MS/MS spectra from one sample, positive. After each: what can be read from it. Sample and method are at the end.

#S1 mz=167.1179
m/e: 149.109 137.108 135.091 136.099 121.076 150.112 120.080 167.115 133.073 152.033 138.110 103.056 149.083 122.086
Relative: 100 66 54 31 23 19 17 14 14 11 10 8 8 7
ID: Ion C9H15N2O+, likely [M+H]+ of C9H14N2O; structure open. Confidence 0.96. Eluted at 66 s.
Fragment ions: 149.109 C9H13N2+ (H2O lost); 137.108 C8H13N2+ (CH2O lost); 135.091 C8H11N2+ (CH4O lost); 121.076 C7H9N2+ (C2H6O lost); 120.080 C8H10N+ (CH5NO lost); 103.056 C8H7+ (CH8N2O lost)
Structure candidates for C9H14N2O [M+H]+, most likely first: 2-(3,5,6-trimethylpyrazin-2-yl)ethanol, Cc1nc(C)c(CCO)nc1C: 0.18; not listed: 0.82

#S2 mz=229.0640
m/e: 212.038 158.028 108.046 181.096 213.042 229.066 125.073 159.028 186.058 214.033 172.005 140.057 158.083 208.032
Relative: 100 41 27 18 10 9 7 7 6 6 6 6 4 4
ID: Ion C9H13N2O3S+, likely [M+H]+ of C9H12N2O3S; structure open. Confidence 0.89. Eluted at 118 s.
Fragment ions: 229.066 precursor; 212.038 C9H10NO3S+ (NH3 lost); 186.058 C8H12NO2S+ (HNCO lost); 181.096 C9H13N2O2+ (OS lost); 172.005 C6H6NO3S+ (C3H7N lost); 158.028 C6H8NO2S+ (C3H5NO lost); 125.073 C6H9N2O+ (C3H4O2S lost); 108.046 C6H6NO+ (C3H7NO2S lost)

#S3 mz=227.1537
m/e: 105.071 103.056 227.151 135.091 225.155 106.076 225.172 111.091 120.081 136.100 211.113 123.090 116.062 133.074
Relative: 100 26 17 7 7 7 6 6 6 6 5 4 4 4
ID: Ion C15H19N2+, likely [M+H]+ of C15H18N2; structure open. Confidence 0.91. Eluted at 166 s.
Fragment ions: 135.091 C8H11N2+ (C7H8 lost); 120.081 C8H10N+ (C7H9N lost); 111.091 C6H11N2+ (C9H8 lost); 105.071 C8H9+ (C7H10N2 lost); 103.056 C8H7+ (C7H12N2 lost)

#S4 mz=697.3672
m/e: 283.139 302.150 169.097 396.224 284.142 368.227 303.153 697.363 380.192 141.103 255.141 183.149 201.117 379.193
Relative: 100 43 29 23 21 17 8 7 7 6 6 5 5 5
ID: Ion C34H49N8O8+, likely [M+H]+ of C34H48N8O8; structure open. Confidence 0.95. Eluted at 209 s.
Fragment ions: 697.363 precursor; 302.150 C16H20N3O3+; 255.141 C6H19N6O5+; 169.097 C8H13N2O2+; 141.103 C7H13N2O+
Structure candidates for C34H48N8O8 [M+H]+, most likely first: CCC(C)C(NC(=O)C(CC(N)=O)NC(=O)C(C)NC(=O)C1CCCN1)C(=O)N1CCCC1C(=O)NC(Cc1c[nH]c2ccccc12)C(=O)O (in silico): 0.17; not listed: 0.83

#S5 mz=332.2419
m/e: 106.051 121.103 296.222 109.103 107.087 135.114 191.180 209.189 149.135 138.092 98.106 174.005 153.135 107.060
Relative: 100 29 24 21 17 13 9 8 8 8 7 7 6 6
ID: Composition C17H34NO5+; not identified further. Confidence 0.98. Eluted at 267 s.
Fragment ions: 296.222 C17H30NO3+ (2 H2O lost); 209.189 C14H25O+ (C3H9NO4 lost); 191.180 C14H23+ (C3H11NO5 lost); 138.092 C8H12NO+ (C9H22O4 lost); 121.103 C9H13+; 107.087 C8H11+; 106.051 C3H8NO3+

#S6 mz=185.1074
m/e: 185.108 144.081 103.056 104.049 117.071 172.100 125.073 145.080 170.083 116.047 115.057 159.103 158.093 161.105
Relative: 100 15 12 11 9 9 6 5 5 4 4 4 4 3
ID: Composition C12H13N2+; not identified further. Confidence 1.00. Eluted at 283 s.
Fragment ions: 185.108 precursor; 144.081 C10H10N+ (C2H3N lost); 117.071 C9H9+ (C3H4N2 lost); 104.049 C7H6N+ (C5H7N lost); 103.056 C8H7+ (C4H6N2 lost)

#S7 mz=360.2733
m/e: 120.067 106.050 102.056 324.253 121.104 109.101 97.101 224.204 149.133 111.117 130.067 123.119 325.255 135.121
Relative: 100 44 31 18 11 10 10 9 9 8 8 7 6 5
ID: Ion C19H38NO5+, likely [M+H]+ of C19H37NO5; structure open. Confidence 0.99. Eluted at 292 s.
Fragment ions: 324.253 C19H34NO3+ (2 H2O lost); 224.204 C14H26NO+ (C5H12O4 lost); 149.133 C11H17+; 123.119 C9H15+; 120.067 C4H10NO3+; 111.117 C8H15+; 109.101 C8H13+; 106.050 C3H8NO3+; 102.056 C4H8NO2+; 97.101 C7H13+
Structure candidates for C19H37NO5 [M+H]+, most likely first: CCCCCCCCCCCCC(O)CC(=O)NC(C(=O)O)C(C)O (in silico): 0.07; 4-hydroxy-2-(3-hydroxypentadecanoylamino)butanoic acid, CCCCCCCCCCCCC(O)CC(=O)NC(CCO)C(=O)O (in silico): 0.03; not listed: 0.90

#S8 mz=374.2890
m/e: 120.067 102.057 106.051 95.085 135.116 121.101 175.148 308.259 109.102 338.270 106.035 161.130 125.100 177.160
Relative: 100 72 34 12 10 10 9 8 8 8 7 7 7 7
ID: Ion C20H40NO5+, likely [M+H]+ of C20H39NO5; structure open. Confidence 0.99. Eluted at 316 s.
Fragment ions: 338.270 C20H36NO3+ (2 H2O lost); 308.259 C19H34NO2+ (CH6O3 lost); 175.148 C13H19+ (C7H21NO5 lost); 135.116 C10H15+; 121.101 C9H13+; 120.067 C4H10NO3+; 109.102 C8H13+; 106.051 C3H8NO3+; 95.085 C7H11+

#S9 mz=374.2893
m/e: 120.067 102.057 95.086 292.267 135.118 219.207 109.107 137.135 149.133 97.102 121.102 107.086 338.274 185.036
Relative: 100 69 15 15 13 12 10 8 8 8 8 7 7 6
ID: Ion C20H40NO5+, likely [M+H]+ of C20H39NO5; structure open. Confidence 0.94. Eluted at 319 s.
Fragment ions: 292.267 C19H34NO+ (CH6O4 lost); 149.133 C11H17+; 135.118 C10H15+; 121.102 C9H13+; 120.067 C4H10NO3+; 107.086 C8H11+; 102.057 C4H8NO2+; 97.102 C7H13+; 95.086 C7H11+

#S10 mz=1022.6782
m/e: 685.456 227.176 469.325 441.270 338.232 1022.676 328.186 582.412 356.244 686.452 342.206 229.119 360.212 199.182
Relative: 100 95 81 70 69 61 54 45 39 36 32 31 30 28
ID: [M+H]+ of C52H91N7O13: Surfactin B, CC(C)CCCCCCCCC1CC(=O)NC(CCC(=O)O)C(=O)NC(CC(C)C)C(=O)NC(CC(C)C)C(=O)NC(C(C)C)C(=O)NC(CC(=O)O)C(=O)NC(CC(C)C)C(=O)NC(CC(C)C)C(=O)O1, or an isomer much like it. Confidence 0.93. Eluted at 455 s.
Fragment ions: 1022.676 precursor; 227.176 C12H23N2O2+; 199.182 C11H23N2O+
Structure candidates for C52H91N7O13 [M+H]+, most likely first: Surfactin B, CC(C)CCCCCCCCC1CC(=O)NC(CCC(=O)O)C(=O)NC(CC(C)C)C(=O)NC(CC(C)C)C(=O)NC(C(C)C)C(=O)NC(CC(=O)O)C(=O)NC(CC(C)C)C(=O)NC(CC(C)C)C(=O)O1: 0.20; CCC(C)C1NC(=O)C(CC(C)C)NC(=O)C(CC(=O)O)NC(=O)C(C(C)C)NC(=O)C(CC(C)C)NC(=O)C(CC(C)C)NC(=O)C(CCC(=O)O)NC(=O)CC(CCCCCCCCC(C)C)OC1=O: 0.14; Surfactin, CCCCCCCCCCCC1CC(=O)NC(CCC(=O)O)C(=O)NC(CC(C)C)C(=O)NC(CC(C)C)C(=O)NC(C(C)C)C(=O)NC(CC(=O)O)C(=O)NC(CC(C)C)C(=O)NC(CC(C)C)C(=O)O1: 0.06; COC(=O)CC1NC(=O)C(C(C)C)NC(=O)C(CC(C)C)NC(=O)C(CC(C)C)NC(=O)C(CCC(=O)O)NC(=O)CC(CCCCCCCCC(C)C)OC(=O)C(C(C)C)NC(=O)C(CC(C)C)NC1=O: 0.04; CCC(C)CCCCCCCC1CC(=O)NC(CCC(=O)O)C(=O)NC(CC(C)C)C(=O)NC(CC(C)C)C(=O)NC(C(C)C)C(=O)NC(CC(=O)O)C(=O)NC(CC(C)C)C(=O)NC(CC(C)C)C(=O)O1: 0.03; not listed: 0.53

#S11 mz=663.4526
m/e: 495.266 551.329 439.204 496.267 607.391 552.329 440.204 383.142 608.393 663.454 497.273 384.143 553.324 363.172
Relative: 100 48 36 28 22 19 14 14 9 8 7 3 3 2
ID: Tris(2,4-di-tert-butylphenyl)phosphate, C42H63O4P, [M+H]+, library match (level 2). SMILES CC(C)(C)c1ccc(OP(=O)(Oc2ccc(C(C)(C)C)cc2C(C)(C)C)Oc2ccc(C(C)(C)C)cc2C(C)(C)C)c(C(C)(C)C)c1 No standard was run, so an isomer is possible. Eluted at 614 s.
Fragment ions: 663.454 precursor; 607.391 C38H56O4P+ (C4H8 lost); 551.329 C34H48O4P+ (C8H16 lost); 495.266 C30H40O4P+ (C12H24 lost); 439.204 C26H32O4P+; 383.142 C22H24O4P+

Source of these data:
Organism or sample type: Bacillus subtilis
Mass spectrometer: maXis
Run details: strain: EA-CB0015; genotype: morphotype S
Title: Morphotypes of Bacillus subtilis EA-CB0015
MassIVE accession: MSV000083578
